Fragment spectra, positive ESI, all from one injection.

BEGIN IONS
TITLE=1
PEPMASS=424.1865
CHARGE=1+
70.065 100 C4H8N+
227.118 36 C14H15N2O+
130.065 33 C9H8N+
115.087 33 C5H11N2O+
290.150 20 C15H20N3O3+
249.123 18 C13H17N2O3+
267.134 10 C13H19N2O4+
158.060 7 C10H8NO+
204.102 6 C12H14NO2+
107.049 6 C7H7O+
116.071 6 C5H10NO2+
424.192 5
272.139 3
250.108 2
END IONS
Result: Tentative composition C23H26N3O5+. This ion alone may not settle the call. Estimated probability 0.65. RT = 3.1 min

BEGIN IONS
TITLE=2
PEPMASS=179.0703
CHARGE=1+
147.044 100 C9H7O2+ coumaroyl acylium
161.060 62 C10H9O2+ loss of H2O
179.070 51 C10H11O3+ precursor
119.049 34 C8H7O+ loss of C2H4O2
55.018 29 C3H3O+
133.065 23 C9H9O+ loss of CH2O2
105.070 16 C8H9+ loss of C2H2O3
91.054 12 C7H7+ benzyl/tropylium
146.036 6
123.044 4 C7H7O2+ from *c1ccc(O)c(OC)c1
95.049 3 C6H7O+ loss of C4H4O2
115.054 3 C9H7+ loss of CH2O2 + H2O
136.052 3
137.060 2 C8H9O2+ loss of C2H2O
END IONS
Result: C10H10O3, seen as [M+H]+. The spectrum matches Coniferyl aldehyde, COc1cc(C=CC=O)ccc1O (MSI level 2). RT = 3.1 min

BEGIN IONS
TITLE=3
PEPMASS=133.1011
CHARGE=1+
133.101 100 C10H13+ precursor
105.070 60 C8H9+ loss of C2H4
91.054 15 C7H7+ loss of C3H6
131.085 7
93.070 5 C7H9+ loss of C3H4
79.054 3 C6H7+ loss of C4H6
118.077 3
56.965 3
55.055 2
117.070 2
115.054 2
END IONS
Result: Ion formula C10H13+; adduct and structure open. Estimated probability 1.00. RT = 3.1 min

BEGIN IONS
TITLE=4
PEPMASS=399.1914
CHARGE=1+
84.081 100 C5H10N+
202.122 61 C13H16NO+
265.155 12 C14H21N2O3+
107.049 7 C7H7O+
129.102 5 C6H13N2O+
218.118 4 C13H16NO2+
130.086 3
399.196 2 C22H27N2O5+ precursor
91.054 2
281.150 2
END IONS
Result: Likely formula C22H26N2O5 ([M+H]+, ion C22H27N2O5+). Estimated probability 1.00. RT = 3.1 min.
Ranked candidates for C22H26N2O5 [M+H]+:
- O=C(Cc1ccccc1)NCCCCC(NC(=O)Cc1ccc(O)cc1)C(=O)O (in silico), p=0.18
- not listed, p=0.82

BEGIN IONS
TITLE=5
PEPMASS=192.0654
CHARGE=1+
150.055 100 C8H8NO2+ loss of C2H2O
122.060 28 C7H8NO+ loss of C3H2O2
192.065 13 C10H10NO3+ precursor
134.104 6
174.136 5
94.065 4 C6H8N+ loss of C4H2O3
132.044 3
132.089 3
136.083 3
133.101 3
146.105 2
END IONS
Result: Ion formula C10H10NO3+; adduct and structure open. Estimated probability 0.99. RT = 3.1 min.
Ranked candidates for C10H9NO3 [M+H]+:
- (5-hydroxy-1H-indol-3-yl) acetate, CC(=O)Oc1c[nH]c2ccc(O)cc12, p=0.18
- not listed, p=0.82

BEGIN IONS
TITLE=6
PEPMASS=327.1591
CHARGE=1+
137.060 100 C8H9O2+
163.075 90 C10H11O2+
133.065 51 C9H9O+
131.049 20 C9H7O+
151.075 18 C9H11O2+
295.133 13 C19H19O3+ loss of CH4O
135.080 12 C9H11O+
327.159 11 C20H23O4+ precursor
145.065 9 C10H9O+
121.065 8 C8H9O+
263.107 7 C18H15O2+ loss of C2H8O2
103.054 7 C8H7+
105.070 5 C8H9+
175.075 5 C11H11O2+
147.081 4 C10H11O+
149.060 3
157.065 3
235.112 3
203.107 3
189.091 3
177.091 2
187.075 2
171.080 2
109.065 2
END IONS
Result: Ion formula C20H23O4+; adduct and structure open. Estimated probability 1.00. RT = 3.1 min.
Ranked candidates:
- Secoisolariciresinol, COc1cc(CC(CO)C(CO)Cc2ccc(O)c(OC)c2)ccc1O as [M+H-2H2O]+, p=0.30
- COc1ccc2c(c1)CC(C1COc3ccc(OC)cc3C1)CO2 as [M+H]+, p=0.03
- not listed, p=0.67

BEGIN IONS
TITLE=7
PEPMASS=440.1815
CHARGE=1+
159.076 100 C6H11N2O3+
70.065 83 C4H8N+
146.060 70 C9H8NO+
277.118 51 C14H17N2O4+
115.087 44 C5H11N2O+
91.054 41 C7H7+
86.097 38 C5H12N+
228.134 37 C10H18N3O3+
114.055 32 C5H8NO2+
113.071 28 C5H9N2O+
233.129 19 C13H17N2O2+
172.039 14 C10H6NO2+
136.076 9 C8H10NO+
184.073 8
183.113 7 C9H15N2O2+
251.139 7 C13H19N2O3+
341.218 7
259.107 6 C14H15N2O3+
188.107 6 C12H14NO+
118.065 6 C8H8N+
211.107 6 C10H15N2O3+
304.130 6 C15H18N3O4+
200.139 5 C9H18N3O2+
422.171 5 C23H24N3O5+ loss of H2O
234.112 5 C13H16NO3+
241.097 5 C14H13N2O2+
116.071 4
404.162 3
END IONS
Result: Tentative composition C23H26N3O6+. Estimated probability 0.80. RT = 3.1 min

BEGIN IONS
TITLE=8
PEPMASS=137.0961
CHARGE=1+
137.096 100 C9H13O+ precursor
122.073 27 C8H10O+•
109.101 21 C8H13+ loss of CO
67.055 8 C5H7+ loss of C4H6O
119.085 7 C9H11+ loss of H2O
122.036 6
95.085 3 C7H11+ loss of C2H2O
91.054 3 C7H7+ loss of C2H6O
81.070 3 C6H9+ loss of C3H4O
121.065 3 C8H9O+ loss of CH4
107.049 2 C7H7O+ loss of C2H6
94.041 2
135.080 2
93.070 1 C7H9+ loss of C2H4O
79.054 1
95.049 1
109.065 1
107.086 1
END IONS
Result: Ion formula C9H13O+; adduct and structure open. Estimated probability 1.00. RT = 3.1 min

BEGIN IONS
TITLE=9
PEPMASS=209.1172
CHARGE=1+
55.018 100 C3H3O+
177.055 97
125.060 71 C7H9O2+ loss of C5H8O
149.060 58 C9H9O2+ loss of C3H8O
191.070 57
149.096 50 C10H13O+ loss of C2H4O2
209.117 42 C12H17O3+ precursor
121.065 40 C8H9O+ loss of C4H8O2
145.028 39
97.065 33 C6H9O+
103.054 24 C8H7+
93.070 23 C7H9+
69.034 23 C4H5O+
131.049 22 C9H7O+ loss of C3H10O2
163.112 22 C11H15O+ loss of CH2O2
107.086 21 C8H11+
121.101 18 C9H13+ loss of C3H4O3
153.055 18 C8H9O3+ loss of C4H8
151.112 17 C10H15O+ loss of C2H2O2
123.080 16 C8H11O+ loss of C4H6O2
191.107 16 C12H15O2+ loss of H2O
181.086 15 C10H13O3+ loss of C2H4
91.054 13 C7H7+
107.049 13 C7H7O+
163.075 11 C10H11O2+ loss of C2H6O
133.101 11 C10H13+ loss of C2H4O3
99.044 10 C5H7O2+
117.033 10
END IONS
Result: Ion formula C12H17O3+; adduct and structure open. Estimated probability 0.99. RT = 3.2 min

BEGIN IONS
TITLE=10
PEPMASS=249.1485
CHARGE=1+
249.148 100 C15H21O3+ precursor
189.127 39 C13H17O+ loss of C2H4O2
191.106 34 C12H15O2+ loss of C3H6O
231.138 29 C15H19O2+ loss of H2O
207.138 16 C13H19O2+ loss of C2H2O
171.117 15 C13H15+ loss of C2H6O3
123.080 14 C8H11O+
145.101 12 C11H13+
121.065 12 C8H9O+
99.044 11 C5H7O2+
213.127 10 C15H17O+ loss of 2 H2O
135.080 10 C9H11O+
119.086 10 C9H11+
111.080 9 C7H11O+
105.070 9 C8H9+
163.112 9 C11H15O+ loss of C4H6O2
185.133 9 C14H17+ loss of CH2O2 + H2O
149.096 9 C10H13O+
173.096 9 C12H13O+ loss of C3H8O2
203.143 8 C14H19O+ loss of CH2O2
167.106 8 C10H15O2+ loss of C5H6O
107.085 8 C8H11+
95.085 8 C7H11+
147.117 8 C11H15+
143.086 8 C11H11+
161.097 7 C11H13O+ loss of C4H8O2
109.065 7 C7H9O+
93.070 7 C7H9+
END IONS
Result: Ion formula C15H21O3+; adduct and structure open. Estimated probability 1.00. RT = 3.2 min

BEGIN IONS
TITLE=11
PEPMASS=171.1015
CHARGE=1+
55.055 100 C4H7+
97.101 99 C7H13+ loss of C2H2O3
83.086 60 C6H11+ loss of C3H4O3
107.086 24 C8H11+ loss of CH2O2 + H2O
125.096 23 C8H13O+ loss of CH2O2
79.054 19 C6H7+ loss of C3H8O3
81.070 18 C6H9+ loss of C3H6O3
69.070 15 C5H9+
67.055 15 C5H7+
69.034 11 C4H5O+
55.018 9 C3H3O+
143.085 7
156.094 6
83.049 6 C5H7O+ loss of C4H8O2
93.070 6 C7H9+ loss of C2H6O3
59.050 3
135.080 3
101.096 3
111.080 2
128.062 2
139.039 2
89.071 2
57.034 2
129.070 2
57.070 2
END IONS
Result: Ion formula C9H15O3+; adduct and structure open. Class: Lactones. Estimated probability 1.00. RT = 3.2 min

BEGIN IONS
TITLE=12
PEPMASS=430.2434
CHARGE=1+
216.123 100 C10H18NO4+
123.117 28 C9H15+
159.065 25 C7H11O4+
430.243 24 C21H36NO8+ precursor
115.039 12 C5H7O3+
81.070 9 C6H9+
102.091 7 C5H12NO+
84.081 7 C5H10N+
99.044 6 C5H7O2+
176.092 5 C7H14NO4+
242.138 4
END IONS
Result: Ion formula C21H36NO8+; adduct and structure open. Estimated probability 0.99. RT = 3.2 min

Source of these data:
Source given for the study: environmental samples
Instrument: Q Exactive
Sample: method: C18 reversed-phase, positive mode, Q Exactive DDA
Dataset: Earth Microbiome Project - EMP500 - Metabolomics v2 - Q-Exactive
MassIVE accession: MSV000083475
